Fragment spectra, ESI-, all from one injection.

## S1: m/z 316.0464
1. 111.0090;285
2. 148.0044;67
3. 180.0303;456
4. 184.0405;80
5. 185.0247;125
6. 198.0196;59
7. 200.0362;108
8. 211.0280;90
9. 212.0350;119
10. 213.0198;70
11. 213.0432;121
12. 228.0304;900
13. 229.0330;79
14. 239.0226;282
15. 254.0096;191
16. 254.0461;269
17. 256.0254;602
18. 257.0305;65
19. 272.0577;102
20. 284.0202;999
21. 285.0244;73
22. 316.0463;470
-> Composition C15H10NO7-; not identified further. (p = 1.00). CE 27.5.
Assigned peaks: 111.0090: C5H3O3- | 180.0303: C8H6NO4- | 184.0405: C11H6NO2- | 200.0362: C11H6NO3- | 213.0432: C12H7NO3-• | 254.0461: C14H8NO4- | 272.0577: C14H10NO5- | 316.0463: C15H10NO7- (precursor)

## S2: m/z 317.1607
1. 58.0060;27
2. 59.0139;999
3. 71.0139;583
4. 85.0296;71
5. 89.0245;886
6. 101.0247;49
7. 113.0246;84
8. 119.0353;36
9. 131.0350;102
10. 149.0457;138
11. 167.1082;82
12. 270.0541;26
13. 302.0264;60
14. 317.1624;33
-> Likely formula C15H26O7 ([M-H]-, ion C15H25O7-). (p = 0.97). CE 27.5.
Assigned peaks: 59.0139: C2H3O2- | 71.0139: C3H3O2- | 85.0296: C4H5O2- | 89.0245: C3H5O3- | 101.0247: C4H5O3- | 113.0246: C5H5O3- | 131.0350: C5H7O4- | 149.0457: C5H9O5- | 167.1082: C10H15O2- | 317.1624: C15H25O7- (precursor)

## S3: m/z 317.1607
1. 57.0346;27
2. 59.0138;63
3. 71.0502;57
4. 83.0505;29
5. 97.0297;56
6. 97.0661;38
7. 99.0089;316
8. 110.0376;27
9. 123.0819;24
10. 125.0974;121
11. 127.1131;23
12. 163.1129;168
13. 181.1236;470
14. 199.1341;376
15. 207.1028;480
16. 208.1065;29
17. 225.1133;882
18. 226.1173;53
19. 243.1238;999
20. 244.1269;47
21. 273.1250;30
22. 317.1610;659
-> Composition C15H25O7-; not identified further. (p = 1.00). CE 27.5.
Assigned peaks: 59.0138: C2H3O2- | 71.0502: C4H7O- | 97.0297: C5H5O2- | 99.0089: C4H3O3- | 125.0974: C8H13O- | 163.1129: C11H15O- | 181.1236: C11H17O2- | 199.1341: C11H19O3- | 207.1028: C12H15O3- | 225.1133: C12H17O4- | 243.1238: C12H19O5- | 317.1610: C15H25O7- (precursor)

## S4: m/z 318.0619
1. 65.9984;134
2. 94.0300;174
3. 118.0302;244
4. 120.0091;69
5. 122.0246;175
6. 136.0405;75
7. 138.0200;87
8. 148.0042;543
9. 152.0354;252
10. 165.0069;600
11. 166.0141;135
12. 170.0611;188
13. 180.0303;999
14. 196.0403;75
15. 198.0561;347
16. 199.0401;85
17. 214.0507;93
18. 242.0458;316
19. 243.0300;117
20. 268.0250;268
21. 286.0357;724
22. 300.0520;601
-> Likely formula C15H13NO7 ([M-H]-, ion C15H12NO7-). (p = 0.99). CE 27.5.
Assigned peaks: 65.9984: C3NO- | 94.0300: C5H4NO- | 118.0302: C7H4NO- | 122.0246: C6H4NO2- | 136.0405: C7H6NO2- | 138.0200: C6H4NO3- | 152.0354: C7H6NO3- | 166.0141: C7H4NO4- | 170.0611: C11H8NO- | 180.0303: C8H6NO4- | 198.0561: C12H8NO2- | 199.0401: C12H7O3- | 214.0507: C12H8NO3- | 242.0458: C13H8NO4- | 243.0300: C13H7O5- | 286.0357: C14H8NO6- | 300.0520: C15H10NO6-

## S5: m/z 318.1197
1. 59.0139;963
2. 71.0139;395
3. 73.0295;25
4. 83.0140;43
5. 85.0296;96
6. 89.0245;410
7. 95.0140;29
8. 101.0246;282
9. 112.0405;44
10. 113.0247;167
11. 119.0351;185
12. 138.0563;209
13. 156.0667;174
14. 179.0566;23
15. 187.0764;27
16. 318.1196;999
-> Likely formula C13H21NO8 ([M-H]-, ion C13H20NO8-). (p = 0.99). CE 27.5.
Assigned peaks: 59.0139: C2H3O2- | 71.0139: C3H3O2- | 83.0140: C4H3O2- | 85.0296: C4H5O2- | 89.0245: C3H5O3- | 101.0246: C4H5O3- | 112.0405: C5H6NO2- | 113.0247: C5H5O3- | 119.0351: C4H7O4- | 138.0563: C7H8NO2- | 156.0667: C7H10NO3- | 318.1196: C13H20NO8- (precursor)

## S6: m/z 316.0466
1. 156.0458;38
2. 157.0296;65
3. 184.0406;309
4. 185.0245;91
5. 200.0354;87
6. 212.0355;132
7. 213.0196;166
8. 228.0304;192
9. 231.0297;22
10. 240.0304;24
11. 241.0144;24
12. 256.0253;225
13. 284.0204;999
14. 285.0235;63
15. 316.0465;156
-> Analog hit: 1,3,6,8-tetrahydroxy-2-(methoxymethyl)anthracene-9,10-dione | COCc1c(O)cc2c(c1O)C(=O)c1c(O)cc(O)cc1C2=O | [M-H]- | delta +0.9952 | +N -CH. Likely C15H11NO7, observed as [M-H]-. The link is tentative. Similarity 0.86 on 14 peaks. CE 27.5.
Assigned peaks: 156.0458: C10H6NO- | 184.0406: C11H6NO2- | 200.0354: C11H6NO3- | 316.0465: C15H10NO7- (precursor)

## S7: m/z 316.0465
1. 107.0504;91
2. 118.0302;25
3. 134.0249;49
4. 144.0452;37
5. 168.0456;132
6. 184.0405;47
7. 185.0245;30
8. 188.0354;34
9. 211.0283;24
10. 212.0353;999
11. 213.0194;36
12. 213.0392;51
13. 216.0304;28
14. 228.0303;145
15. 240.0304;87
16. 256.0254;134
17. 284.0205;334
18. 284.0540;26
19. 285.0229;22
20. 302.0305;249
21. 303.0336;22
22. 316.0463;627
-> Composition C15H10NO7-; not identified further. (p = 1.00). CE 27.5.
Assigned peaks: 134.0249: C7H4NO2- | 168.0456: C11H6NO- | 184.0405: C11H6NO2- | 302.0305: C14H8NO7- | 316.0463: C15H10NO7- (precursor)

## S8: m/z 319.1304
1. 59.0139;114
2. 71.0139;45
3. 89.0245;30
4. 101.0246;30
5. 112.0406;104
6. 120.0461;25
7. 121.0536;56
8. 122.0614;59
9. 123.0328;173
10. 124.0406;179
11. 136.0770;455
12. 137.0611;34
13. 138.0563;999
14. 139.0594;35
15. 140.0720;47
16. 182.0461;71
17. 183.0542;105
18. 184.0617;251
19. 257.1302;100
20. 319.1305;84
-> Likely formula C16H20N2O5 ([M-H]-, ion C16H19N2O5-). (p = 0.97). CE 27.5.
Assigned peaks: 59.0139: C2H3O2- | 71.0139: C3H3O2- | 112.0406: C5H6NO2- | 122.0614: C7H8NO- | 123.0328: C6H5NO2-• | 124.0406: C6H6NO2- | 136.0770: C8H10NO- | 138.0563: C7H8NO2- | 140.0720: C7H10NO2- | 182.0461: C8H8NO4- | 183.0542: C8H9NO4-• | 184.0617: C8H10NO4- | 257.1302: C15H17N2O2- | 319.1305: C16H19N2O5- (precursor)

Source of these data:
Source given for the study: Aconitum carmichaelii
Acquired on: Q Exactive
Data set: Reference metabolome of Aconitum carmichaelii, several tissues, redundant spectra removed
